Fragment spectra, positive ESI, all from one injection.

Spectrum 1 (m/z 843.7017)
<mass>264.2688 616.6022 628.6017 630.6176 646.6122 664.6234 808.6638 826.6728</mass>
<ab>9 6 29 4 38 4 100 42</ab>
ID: [M+NH4]+ of HexCer 42:2;O3, C48H91NO9. (p = 0.97). RT 469 s.
Peak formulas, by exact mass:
- 826.6728: C48H92NO9+ (NH3 lost)
- 808.6638: C48H90NO8+ (H2O + NH3 lost)
- 664.6234: C42H82NO4+
- 646.6122: C42H80NO3+
- 616.6022: C41H78NO2+
- 264.2688: C18H34N+

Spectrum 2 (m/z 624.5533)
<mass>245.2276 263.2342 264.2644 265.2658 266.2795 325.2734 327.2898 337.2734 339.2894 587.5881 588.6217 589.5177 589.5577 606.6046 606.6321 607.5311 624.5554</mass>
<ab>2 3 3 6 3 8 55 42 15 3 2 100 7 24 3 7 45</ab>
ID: DG 17:0_18:2, C38H70O5, [M+NH4]+; diacylglycerol by its class-specific fragments. RT 476 s.
Peak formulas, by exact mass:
- 624.5554: precursor
- 607.5311: C38H71O5+ (NH3 lost)
- 589.5177: C38H69O4+ (H2O + NH3 lost)
- 339.2894: C21H39O3+
- 337.2734: C21H37O3+
- 327.2898: C20H39O3+
- 325.2734: C20H37O3+

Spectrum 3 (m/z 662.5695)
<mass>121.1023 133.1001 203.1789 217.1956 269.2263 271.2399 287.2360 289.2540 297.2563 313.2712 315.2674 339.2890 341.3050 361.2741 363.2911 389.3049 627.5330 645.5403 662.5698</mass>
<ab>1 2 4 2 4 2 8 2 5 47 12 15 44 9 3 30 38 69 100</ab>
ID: diacylglycerol; DG 38:4; C41H72O5; [M+NH4]+. RT 482 s.
Peak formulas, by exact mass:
- 662.5698: precursor
- 627.5330: C41H71O4+ (H2O + NH3 lost)
- 389.3049: C25H41O3+
- 363.2911: C23H39O3+
- 361.2741: C23H37O3+
- 341.3050: C21H41O3+
- 339.2890: C21H39O3+
- 315.2674: C22H35O+
- 297.2563: C22H33+
- 287.2360: C20H31O+
- 269.2263: C20H29+
- 203.1789: C15H23+

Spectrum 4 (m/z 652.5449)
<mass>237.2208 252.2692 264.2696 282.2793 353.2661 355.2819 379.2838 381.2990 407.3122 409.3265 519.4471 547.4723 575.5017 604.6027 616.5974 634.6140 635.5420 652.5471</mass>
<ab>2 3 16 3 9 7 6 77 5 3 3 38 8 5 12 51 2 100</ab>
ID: Ion formula C39H74NO6+; adduct and structure open. Likely class: Glycerolipids. (p = 0.94). RT 484 s.
Peak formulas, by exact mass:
- 652.5471: precursor
- 575.5017: C37H67O4+ (C2H7NO2 lost)
- 547.4723: C35H63O4+
- 381.2990: C23H41O4+
- 379.2838: C23H39O4+
- 355.2819: C21H39O4+
- 282.2793: C18H36NO+
- 264.2696: C18H34N+

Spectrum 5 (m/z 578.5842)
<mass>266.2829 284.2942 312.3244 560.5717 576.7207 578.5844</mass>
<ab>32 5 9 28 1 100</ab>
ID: Ion formula C38H76NO2+; adduct and structure open. (p = 1.00). RT 491 s.
Ranked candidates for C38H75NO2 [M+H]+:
- N-[(E,2S,3R)-3-hydroxyoctadec-4-en-2-yl]icosanamide, CCCCCCCCCCCCCC=CC(O)C(C)NC(=O)CCCCCCCCCCCCCCCCCCC, p=0.30
- N-[(E,2R)-1-hydroxyoctadec-4-en-2-yl]icosanamide, CCCCCCCCCCCCCC=CCC(CO)NC(=O)CCCCCCCCCCCCCCCCCCC, p=0.05
- something else, p=0.65
Peak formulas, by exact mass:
- 578.5844: precursor
- 312.3244: C20H42NO+
- 284.2942: C18H38NO+
- 266.2829: C18H36N+

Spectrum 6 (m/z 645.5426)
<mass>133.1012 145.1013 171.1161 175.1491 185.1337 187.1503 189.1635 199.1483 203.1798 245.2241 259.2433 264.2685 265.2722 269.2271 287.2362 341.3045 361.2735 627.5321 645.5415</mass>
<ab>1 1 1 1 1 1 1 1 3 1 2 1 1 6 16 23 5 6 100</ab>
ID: Ion formula C41H73O5+; adduct and structure open. (p = 0.99). RT 492 s.
Peak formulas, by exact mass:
- 645.5415: precursor
- 627.5321: C41H71O4+ (H2O lost)
- 361.2735: C23H37O3+
- 341.3045: C21H41O3+
- 287.2362: C20H31O+
- 269.2271: C20H29+
- 259.2433: C19H31+
- 203.1798: C15H23+
- 189.1635: C14H21+

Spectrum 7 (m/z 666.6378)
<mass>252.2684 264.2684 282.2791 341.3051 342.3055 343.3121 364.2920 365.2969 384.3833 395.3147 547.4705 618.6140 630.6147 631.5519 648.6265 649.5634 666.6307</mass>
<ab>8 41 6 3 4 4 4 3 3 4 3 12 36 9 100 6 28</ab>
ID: Ion formula C42H84NO4+; adduct and structure open. (p = 1.00). RT 497 s.
Peak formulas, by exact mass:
- 648.6265: C42H82NO3+ (H2O lost)
- 630.6147: C42H80NO2+ (2 H2O lost)
- 282.2791: C18H36NO+
- 264.2684: C18H34N+
- 252.2684: C17H34N+

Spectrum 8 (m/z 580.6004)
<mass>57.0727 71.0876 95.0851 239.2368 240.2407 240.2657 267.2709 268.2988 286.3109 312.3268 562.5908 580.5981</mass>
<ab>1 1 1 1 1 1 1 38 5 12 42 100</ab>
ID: Ion C38H78NO2+, likely [M+H]+ of C38H77NO2; structure open. (p = 0.99). RT 514 s.
Ranked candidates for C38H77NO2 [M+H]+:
- N-[(2S,3R)-3-hydroxyoctadecan-2-yl]icosanamide, CCCCCCCCCCCCCCCCCCCC(=O)NC(C)C(O)CCCCCCCCCCCCCCC, p=0.29
- N-(1-hydroxyoctadecan-2-yl)icosanamide, CCCCCCCCCCCCCCCCCCCC(=O)NC(CO)CCCCCCCCCCCCCCCC, p=0.10
- something else, p=0.61
Peak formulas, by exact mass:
- 580.5981: precursor
- 562.5908: C38H76NO+ (H2O lost)
- 312.3268: C20H42NO+
- 286.3109: C18H40NO+
- 268.2988: C18H38N+

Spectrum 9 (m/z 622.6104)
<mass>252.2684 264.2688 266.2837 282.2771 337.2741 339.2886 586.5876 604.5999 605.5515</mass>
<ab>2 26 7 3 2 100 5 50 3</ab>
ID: Ion C40H80NO3+, likely [M+H]+ of C40H79NO3; structure open. (p = 0.99). RT 514 s.
Peak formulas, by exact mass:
- 604.5999: C40H78NO2+ (H2O lost)
- 339.2886: C21H39O3+
- 266.2837: C18H36N+
- 264.2688: C18H34N+

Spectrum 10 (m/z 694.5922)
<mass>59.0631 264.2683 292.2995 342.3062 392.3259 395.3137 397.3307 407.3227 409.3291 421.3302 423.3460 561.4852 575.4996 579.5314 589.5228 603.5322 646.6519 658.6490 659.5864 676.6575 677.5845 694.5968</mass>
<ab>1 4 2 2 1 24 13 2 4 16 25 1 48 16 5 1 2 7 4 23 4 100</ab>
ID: triacylglycerol; TG 39:2; C42H76O6; [M+NH4]+. RT 525 s.
Peak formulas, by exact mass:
- 694.5968: precursor
- 579.5314: C37H71O4+
- 575.4996: C37H67O4+
- 423.3460: C26H47O4+
- 421.3302: C26H45O4+
- 409.3291: C25H45O4+
- 397.3307: C24H45O4+
- 395.3137: C24H43O4+
- 264.2683: C18H34N+

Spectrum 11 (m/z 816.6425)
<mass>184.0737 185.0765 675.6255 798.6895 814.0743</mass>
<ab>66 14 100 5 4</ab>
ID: Formula only (level 4): ion C46H91NO8P+; adduct uncertain. RT 530 s.
Peak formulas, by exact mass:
- 675.6255: C44H83O4+
- 184.0737: C5H15NO4P+

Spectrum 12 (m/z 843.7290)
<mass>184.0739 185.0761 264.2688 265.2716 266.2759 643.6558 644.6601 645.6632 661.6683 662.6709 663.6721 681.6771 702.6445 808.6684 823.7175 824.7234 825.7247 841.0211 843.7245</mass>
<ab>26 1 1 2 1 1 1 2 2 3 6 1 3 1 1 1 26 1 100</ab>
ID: Fragments are those of a sphingomyelin. Mass fits SM 44:1;O2, C49H99N2O6P, as [M+H]+. Sum composition; the individual chains are not resolved. RT 531 s.
Peak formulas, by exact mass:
- 843.7245: precursor
- 825.7247: C49H98N2O5P+ (H2O lost)
- 661.6683: C48H85+
- 645.6632: C43H85N2O+
- 264.2688: C18H34N+
- 184.0739: C5H15NO4P+

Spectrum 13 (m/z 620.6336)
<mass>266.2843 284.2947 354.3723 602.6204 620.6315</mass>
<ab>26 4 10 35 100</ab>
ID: Ion formula C41H82NO2+; adduct and structure open. Likely class: Sphingolipids. (p = 1.00). RT 532 s.
Ranked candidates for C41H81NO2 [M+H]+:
- CCCCCCCCCCCCCC=CC(O)C(C)NC(=O)CCCCCCCCCCCCCCCCCCCCCC (in silico), p=0.21
- something else, p=0.79
Peak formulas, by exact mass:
- 620.6315: precursor
- 602.6204: C41H80NO+ (H2O lost)
- 354.3723: C23H48NO+
- 284.2947: C18H38NO+
- 266.2843: C18H36N+

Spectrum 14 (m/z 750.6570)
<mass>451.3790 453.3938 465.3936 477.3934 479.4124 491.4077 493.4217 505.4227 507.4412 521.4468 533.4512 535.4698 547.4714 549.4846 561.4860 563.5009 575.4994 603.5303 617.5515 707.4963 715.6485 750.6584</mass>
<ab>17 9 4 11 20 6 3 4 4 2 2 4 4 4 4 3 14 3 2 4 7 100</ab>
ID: Ion formula C46H88NO6+; adduct and structure open. Likely class: Glycerolipids. (p = 1.00). RT 567 s.
Peak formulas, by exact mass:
- 750.6584: precursor
- 715.6485: C46H85NO4+•
- 617.5515: C40H73O4+
- 563.5009: C36H67O4+
- 561.4860: C36H65O4+
- 549.4846: C35H65O4+
- 547.4714: C35H63O4+
- 535.4698: C34H63O4+
- 507.4412: C32H59O4+
- 505.4227: C32H57O4+
- 491.4077: C31H55O4+
- 479.4124: C30H55O4+
- 477.3934: C30H53O4+
- 465.3936: C29H53O4+
- 453.3938: C28H53O4+
- 451.3790: C28H51O4+

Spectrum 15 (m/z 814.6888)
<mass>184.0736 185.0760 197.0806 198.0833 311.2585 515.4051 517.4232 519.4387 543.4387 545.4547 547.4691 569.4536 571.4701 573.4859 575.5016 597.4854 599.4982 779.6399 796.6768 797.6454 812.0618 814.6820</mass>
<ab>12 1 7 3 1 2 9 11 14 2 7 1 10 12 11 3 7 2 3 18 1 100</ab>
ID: Lipid: TG 48:5 (C51H88O6, [M+NH4]+). RT 573 s.
Peak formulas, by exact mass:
- 796.6768: C51H90NO5+ (H2O lost)
- 597.4854: C39H65O4+
- 575.5016: C37H67O4+
- 573.4859: C37H65O4+
- 571.4701: C37H63O4+
- 569.4536: C37H61O4+
- 547.4691: C35H63O4+
- 545.4547: C35H61O4+
- 543.4387: C35H59O4+
- 519.4387: C33H59O4+
- 517.4232: C33H57O4+
- 311.2585: C19H35O3+
- 197.0806: C10H13O4+

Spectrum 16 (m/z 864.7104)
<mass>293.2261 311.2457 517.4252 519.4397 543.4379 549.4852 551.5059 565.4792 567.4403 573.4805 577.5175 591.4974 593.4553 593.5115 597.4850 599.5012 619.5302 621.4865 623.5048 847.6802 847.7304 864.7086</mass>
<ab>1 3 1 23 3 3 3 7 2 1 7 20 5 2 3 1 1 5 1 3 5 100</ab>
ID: [M+NH4]+ of TG 52:8, C55H90O6 (rule-based lipid annotation). Sum composition; the individual chains are not resolved. RT 576 s.
Peak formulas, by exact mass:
- 864.7086: precursor
- 847.6802: C55H91O6+ (NH3 lost)
- 623.5048: C41H67O4+
- 621.4865: C41H65O4+
- 619.5302: C39H71O5+
- 599.5012: C39H67O4+
- 597.4850: C39H65O4+
- 593.5115: C37H69O5+
- 593.4553: C39H61O4+
- 591.4974: C37H67O5+
- 577.5175: C37H69O4+
- 567.4403: C37H59O4+
- 565.4792: C35H65O5+
- 551.5059: C35H67O4+
- 549.4852: C35H65O4+
- 543.4379: C35H59O4+
- 519.4397: C33H59O4+
- 293.2261: C22H29+

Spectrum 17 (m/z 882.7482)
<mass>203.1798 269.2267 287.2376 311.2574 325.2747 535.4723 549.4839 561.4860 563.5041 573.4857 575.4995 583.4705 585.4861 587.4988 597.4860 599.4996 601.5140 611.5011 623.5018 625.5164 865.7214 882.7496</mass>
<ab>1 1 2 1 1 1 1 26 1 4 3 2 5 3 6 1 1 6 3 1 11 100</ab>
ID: Ion formula C56H100NO6+; adduct and structure open. Likely class: Glycerolipids. (p = 0.97). RT 604 s.
Peak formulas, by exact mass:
- 882.7496: precursor
- 623.5018: C41H67O4+
- 611.5011: C40H67O4+
- 599.4996: C39H67O4+
- 597.4860: C39H65O4+
- 585.4861: C38H65O4+
- 583.4705: C38H63O4+
- 575.4995: C37H67O4+
- 573.4857: C37H65O4+
- 563.5041: C36H67O4+
- 561.4860: C36H65O4+
- 535.4723: C34H63O4+
- 311.2574: C19H35O3+
- 287.2376: C20H31O+
- 269.2267: C20H29+
- 203.1798: C15H23+

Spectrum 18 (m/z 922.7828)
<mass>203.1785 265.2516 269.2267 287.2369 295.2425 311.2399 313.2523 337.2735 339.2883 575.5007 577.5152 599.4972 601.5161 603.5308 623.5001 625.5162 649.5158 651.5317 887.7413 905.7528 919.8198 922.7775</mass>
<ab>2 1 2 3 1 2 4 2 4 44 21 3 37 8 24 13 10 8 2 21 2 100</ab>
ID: Level 4: C59H104NO6+. RT 617 s.
Peak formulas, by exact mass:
- 922.7775: precursor
- 651.5317: C43H71O4+
- 649.5158: C43H69O4+
- 625.5162: C41H69O4+
- 623.5001: C41H67O4+
- 603.5308: C39H71O4+
- 601.5161: C39H69O4+
- 577.5152: C37H69O4+
- 575.5007: C37H67O4+
- 339.2883: C21H39O3+
- 337.2735: C21H37O3+
- 313.2523: C22H33O+
- 287.2369: C20H31O+
- 269.2267: C20H29+

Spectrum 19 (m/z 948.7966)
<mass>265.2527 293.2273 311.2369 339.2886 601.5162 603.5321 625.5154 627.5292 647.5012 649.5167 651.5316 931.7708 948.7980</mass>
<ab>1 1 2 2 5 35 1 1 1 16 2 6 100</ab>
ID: Lipid: TG 58:8 (C61H102O6, [M+NH4]+). RT 625 s.
Peak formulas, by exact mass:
- 948.7980: precursor
- 931.7708: C61H103O6+ (NH3 lost)
- 651.5316: C43H71O4+
- 649.5167: C43H69O4+
- 603.5321: C39H71O4+
- 601.5162: C39H69O4+
- 339.2886: C21H39O3+
- 311.2369: C22H31O+

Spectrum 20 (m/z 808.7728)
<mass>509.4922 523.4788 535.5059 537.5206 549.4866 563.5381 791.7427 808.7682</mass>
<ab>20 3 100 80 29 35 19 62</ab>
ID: Best formula C51H98O5 as [M+NH4]+; not identified further. RT 647 s.
Peak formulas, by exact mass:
- 808.7682: precursor
- 563.5381: C37H71O3+
- 537.5206: C35H69O3+
- 535.5059: C35H67O3+
- 509.4922: C33H65O3+

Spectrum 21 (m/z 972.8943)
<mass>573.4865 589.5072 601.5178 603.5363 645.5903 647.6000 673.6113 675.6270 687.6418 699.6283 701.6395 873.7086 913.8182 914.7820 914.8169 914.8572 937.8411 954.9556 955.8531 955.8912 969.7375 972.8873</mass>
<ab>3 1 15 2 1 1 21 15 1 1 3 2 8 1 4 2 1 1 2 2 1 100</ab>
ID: Formula only (level 4): ion C62H118NO6+; adduct uncertain. RT 679 s.
Peak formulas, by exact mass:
- 972.8873: precursor
- 914.8572: C59H112NO5+ (C3H6O lost)
- 914.8169: C58H108NO6+ (C4H10 lost)
- 913.8182: C59H109O6+ (C3H9N lost)
- 701.6395: C46H85O4+
- 675.6270: C44H83O4+
- 673.6113: C44H81O4+
- 603.5363: C39H71O4+
- 601.5178: C39H69O4+
- 573.4865: C37H65O4+

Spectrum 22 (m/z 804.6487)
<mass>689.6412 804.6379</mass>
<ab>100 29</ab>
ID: Ion formula C45H91NO8P+; adduct and structure open. Likely class: Glycerophospholipids. (p = 1.00). RT 681 s.

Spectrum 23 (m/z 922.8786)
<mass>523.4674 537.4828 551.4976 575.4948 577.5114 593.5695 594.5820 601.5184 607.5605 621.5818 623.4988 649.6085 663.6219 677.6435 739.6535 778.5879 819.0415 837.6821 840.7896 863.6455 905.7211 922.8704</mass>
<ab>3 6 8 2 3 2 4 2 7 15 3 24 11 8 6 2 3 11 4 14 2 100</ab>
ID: Lipid: TG 55:0 (C58H112O6, [M+NH4]+). RT 689 s.
Peak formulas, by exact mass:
- 922.8704: precursor
- 840.7896: C56H104O4+•
- 677.6435: C44H85O4+
- 649.6085: C42H81O4+
- 621.5818: C40H77O4+
- 594.5820: C38H76NO3+

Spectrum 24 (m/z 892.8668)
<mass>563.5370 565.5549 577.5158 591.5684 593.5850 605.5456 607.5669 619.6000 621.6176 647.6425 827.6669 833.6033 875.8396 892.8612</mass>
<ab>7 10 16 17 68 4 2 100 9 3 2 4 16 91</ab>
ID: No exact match. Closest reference: TG O-58:2 ([M+NH4]+ 946.9161), shifted by -54.0470 (-C4H6). That gives C57H110O5 ([M+NH4]+). The scaffold is a hypothesis. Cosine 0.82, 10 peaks. RT 690 s.
Peak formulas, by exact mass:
- 892.8612: precursor
- 619.6000: C41H79O3+
- 591.5684: C39H75O3+
- 565.5549: C37H73O3+
- 563.5370: C37H71O3+

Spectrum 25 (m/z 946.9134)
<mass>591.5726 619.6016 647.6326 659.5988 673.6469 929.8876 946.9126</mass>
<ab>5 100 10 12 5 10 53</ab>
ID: Ion C61H120NO5+, likely [M+NH4]+ of C61H116O5; structure open. (p = 1.00). RT 708 s.
Peak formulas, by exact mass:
- 946.9126: precursor
- 929.8876: C61H117O5+ (NH3 lost)
- 673.6469: C45H85O3+
- 647.6326: C43H83O3+
- 619.6016: C41H79O3+
- 591.5726: C39H75O3+

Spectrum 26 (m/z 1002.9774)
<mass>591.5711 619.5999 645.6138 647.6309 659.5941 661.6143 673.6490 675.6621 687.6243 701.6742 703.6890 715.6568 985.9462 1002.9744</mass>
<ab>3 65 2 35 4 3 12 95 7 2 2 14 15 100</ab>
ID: Ion C65H128NO5+, likely [M+NH4]+ of C65H124O5; structure open. Likely class: Glycerolipids. (p = 0.93). RT 752 s.
Peak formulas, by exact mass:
- 1002.9744: precursor
- 985.9462: C65H125O5+ (NH3 lost)
- 675.6621: C45H87O3+
- 673.6490: C45H85O3+
- 647.6309: C43H83O3+
- 619.5999: C41H79O3+

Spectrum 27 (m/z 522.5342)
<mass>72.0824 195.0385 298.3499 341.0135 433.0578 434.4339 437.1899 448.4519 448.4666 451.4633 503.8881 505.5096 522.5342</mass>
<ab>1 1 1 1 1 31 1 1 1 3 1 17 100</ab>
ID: C33H68N3O+ fits the precursor and fragments; [M+H]+ of C33H67N3O. Structure not assigned. RT 947 s.
Peak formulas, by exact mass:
- 522.5342: precursor
- 505.5096: C33H65N2O+ (NH3 lost)
- 451.4633: C29H59N2O+ (C4H9N lost)
- 434.4339: C29H56NO+ (C4H12N2 lost)

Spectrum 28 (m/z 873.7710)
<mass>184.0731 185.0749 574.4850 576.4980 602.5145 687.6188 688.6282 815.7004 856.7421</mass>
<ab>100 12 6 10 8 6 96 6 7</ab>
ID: Level 3: SM 46:0;O2 | C51H105N2O6P | [M+H]+. RT 1061 s.
Peak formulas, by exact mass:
- 815.7004: C47H96N2O6P+ (C4H10 lost)
- 687.6188: C40H84N2O4P+
- 184.0731: C5H15NO4P+

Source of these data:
Species: Mus musculus
Sample: method: QTOF positive mode; material: sciatic nerve; genotype: wild type; treatment: control diet; time: 36 weeks of age; strain: BL6 (C57BL/6J)
Title: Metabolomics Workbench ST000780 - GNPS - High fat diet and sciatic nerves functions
Keywords: Metabolomics Workbench, ST000780, MS analysis
Repository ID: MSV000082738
